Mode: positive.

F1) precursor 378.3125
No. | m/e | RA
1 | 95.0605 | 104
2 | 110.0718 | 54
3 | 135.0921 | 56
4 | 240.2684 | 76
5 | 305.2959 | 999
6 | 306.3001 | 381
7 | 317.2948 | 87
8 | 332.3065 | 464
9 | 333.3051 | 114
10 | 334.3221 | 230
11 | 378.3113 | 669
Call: Likely formula C22H39N3O2 ([M+H]+, ion C22H40N3O2+). Eluted at 6.1 min.
Possible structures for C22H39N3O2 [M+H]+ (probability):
  CCCCCCCCCCCCCCCC1NC(C(=O)O)Cc2[nH]cnc21 (in silico), p=0.19
  none of these, p=0.81
Assigned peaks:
  95.0605 C5H7N2+
  110.0718 C5H8N3+
  135.0921 C8H11N2+
  240.2684 C16H34N+ (C6H6N2O2 lost)
  305.2959 C20H37N2+ (C2H3NO2 lost)
  317.2948 C21H37N2+ (CH3NO2 lost)
  332.3065 C21H38N3+ (CH2O2 lost)
  334.3221 C21H40N3+ (CO2 lost)
  378.3113 precursor

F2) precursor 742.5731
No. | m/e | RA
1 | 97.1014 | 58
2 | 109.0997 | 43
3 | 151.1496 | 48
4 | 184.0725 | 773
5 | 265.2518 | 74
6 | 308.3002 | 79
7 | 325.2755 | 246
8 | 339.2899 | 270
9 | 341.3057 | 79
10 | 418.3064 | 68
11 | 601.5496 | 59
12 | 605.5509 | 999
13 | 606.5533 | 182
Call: Formula only (level 4): ion C42H81NO7P+; adduct uncertain. Eluted at 8.1 min.
Assigned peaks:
  97.1014 C7H13+
  265.2518 C18H33O+
  325.2755 C23H35N+•
  339.2899 C21H39O3+
  341.3057 C21H41O3+
  605.5509 C39H73O4+ (C3H8NO3P lost)

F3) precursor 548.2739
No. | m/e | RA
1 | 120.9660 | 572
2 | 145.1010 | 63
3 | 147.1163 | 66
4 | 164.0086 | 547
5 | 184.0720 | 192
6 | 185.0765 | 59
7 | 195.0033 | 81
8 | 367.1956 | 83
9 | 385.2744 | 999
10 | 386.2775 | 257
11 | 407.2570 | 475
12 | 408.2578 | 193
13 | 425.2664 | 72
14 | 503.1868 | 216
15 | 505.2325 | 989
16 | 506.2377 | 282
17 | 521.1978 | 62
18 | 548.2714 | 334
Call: The ion is C27H44NNaO7P+. Eluted at 6.7 min.
Assigned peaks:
  145.1010 C11H13+
  147.1163 C11H15+
  164.0086 C2H8NNaO4P+
  195.0033 C3H9NaO6P+
  385.2744 C25H37O3+ (C2H7NNaO4P lost)
  505.2325 C25H39NaO7P+ (C2H5N lost)
  548.2714 precursor

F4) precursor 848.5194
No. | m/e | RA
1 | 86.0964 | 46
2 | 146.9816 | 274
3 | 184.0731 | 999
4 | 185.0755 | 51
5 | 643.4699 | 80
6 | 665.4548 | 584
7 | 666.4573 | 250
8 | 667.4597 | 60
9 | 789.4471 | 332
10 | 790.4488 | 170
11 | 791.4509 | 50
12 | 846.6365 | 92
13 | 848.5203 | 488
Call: The ion is C48H76NNaO8P+. Class: Glycerophospholipids. Eluted at 9.7 min.
Assigned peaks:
  86.0964 C5H12N+
  146.9816 C2H5NaO4P+
  789.4471 C45H67NaO8P+ (C3H9N lost)
  848.5203 precursor

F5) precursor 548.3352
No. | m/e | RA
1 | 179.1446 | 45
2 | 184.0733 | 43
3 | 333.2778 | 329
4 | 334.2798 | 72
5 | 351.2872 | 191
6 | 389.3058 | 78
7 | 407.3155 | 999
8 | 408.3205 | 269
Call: The ion is C27H51NO8P+. Eluted at 7.2 min.
Assigned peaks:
  333.2778 C22H37O2+
  389.3058 C25H41O3+ (C2H10NO5P lost)
  407.3155 C25H43O4+ (C2H8NO4P lost)

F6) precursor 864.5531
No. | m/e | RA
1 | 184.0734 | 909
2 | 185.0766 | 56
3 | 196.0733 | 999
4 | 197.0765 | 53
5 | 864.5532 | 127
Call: Precursor ion composition C51H79NO8P+; no structure assigned. Eluted at 9.9 min.
Assigned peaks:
  196.0733 C6H15NO4P+
  864.5532 precursor

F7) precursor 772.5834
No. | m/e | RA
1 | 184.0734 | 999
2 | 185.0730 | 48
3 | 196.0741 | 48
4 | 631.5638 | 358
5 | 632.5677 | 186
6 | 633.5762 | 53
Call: The ion is C43H83NO8P+. Eluted at 8.6 min.
Assigned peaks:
  196.0741 C6H15NO4P+
  631.5638 C41H75O4+ (C2H8NO4P lost)

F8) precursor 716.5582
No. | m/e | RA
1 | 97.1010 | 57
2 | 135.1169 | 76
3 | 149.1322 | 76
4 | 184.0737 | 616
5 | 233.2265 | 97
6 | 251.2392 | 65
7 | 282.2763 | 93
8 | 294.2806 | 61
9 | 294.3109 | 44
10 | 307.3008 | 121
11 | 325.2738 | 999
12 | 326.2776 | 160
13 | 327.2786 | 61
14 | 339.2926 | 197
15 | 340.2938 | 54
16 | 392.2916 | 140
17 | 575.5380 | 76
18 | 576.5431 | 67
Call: The ion is C40H79NO7P+. Eluted at 8.4 min.
Assigned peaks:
  97.1010 C7H13+
  135.1169 C10H15+
  149.1322 C11H17+
  233.2265 C17H29+
  307.3008 C21H39O+
  325.2738 C20H37O3+
  339.2926 C24H37N+•
  392.2916 C20H43NO4P+
  575.5380 C38H71O3+ (C2H8NO4P lost)

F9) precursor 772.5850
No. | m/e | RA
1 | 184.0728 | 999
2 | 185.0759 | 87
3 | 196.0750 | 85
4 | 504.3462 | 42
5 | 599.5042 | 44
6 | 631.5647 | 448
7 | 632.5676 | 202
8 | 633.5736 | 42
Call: The ion is C43H83NO8P+. Eluted at 7.9 min.
Assigned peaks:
  196.0750 C13H10NO+
  504.3462 C26H51NO6P+
  631.5647 C41H75O4+ (C2H8NO4P lost)

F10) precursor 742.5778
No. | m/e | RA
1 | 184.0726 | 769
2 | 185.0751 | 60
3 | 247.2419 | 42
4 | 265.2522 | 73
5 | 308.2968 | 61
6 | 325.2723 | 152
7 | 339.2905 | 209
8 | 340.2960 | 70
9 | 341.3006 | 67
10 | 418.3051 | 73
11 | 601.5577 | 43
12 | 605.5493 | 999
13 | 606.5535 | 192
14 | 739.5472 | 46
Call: [M+H]+ of PC O-34:3, C42H80NO7P (rule-based lipid annotation). Eluted at 8.6 min.
Assigned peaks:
  247.2419 C18H31+
  265.2522 C18H33O+
  339.2905 C21H39O3+
  601.5577 C40H73O3+ (C2H8NO4P lost)
  605.5493 C39H73O4+ (C3H8NO3P lost)

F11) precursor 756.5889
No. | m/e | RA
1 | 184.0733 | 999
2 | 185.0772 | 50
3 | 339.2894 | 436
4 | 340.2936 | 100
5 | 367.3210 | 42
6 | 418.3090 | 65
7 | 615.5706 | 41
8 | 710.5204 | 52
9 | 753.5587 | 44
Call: The ion is C43H83NO7P+. Class: Glycerophospholipids. Eluted at 9.8 min.
Assigned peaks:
  339.2894 C21H39O3+
  367.3210 C23H43O3+
  418.3090 C22H45NO4P+
  615.5706 C41H75O3+ (C2H8NO4P lost)

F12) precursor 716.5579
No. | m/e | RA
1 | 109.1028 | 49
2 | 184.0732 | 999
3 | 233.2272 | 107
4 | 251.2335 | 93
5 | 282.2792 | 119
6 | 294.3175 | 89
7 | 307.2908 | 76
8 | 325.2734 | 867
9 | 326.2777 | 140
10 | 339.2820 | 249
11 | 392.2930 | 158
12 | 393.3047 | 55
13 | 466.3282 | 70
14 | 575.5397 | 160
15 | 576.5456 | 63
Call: The ion is C40H79NO7P+. Eluted at 7.9 min.
Assigned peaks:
  233.2272 C17H29+
  282.2792 C18H36NO+
  325.2734 C20H37O3+
  392.2930 C20H43NO4P+
  466.3282 C23H49NO6P+
  575.5397 C38H71O3+ (C2H8NO4P lost)

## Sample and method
Source given for the study: food metagenome
Acquired on: maXis
This injection: material: Mackerel_raw; method: C18 reverse phase UHPLC, ESI positive, Bruker maXis impact HD
Data set: GFOP - Food - Beverage - Data set 1
Accession: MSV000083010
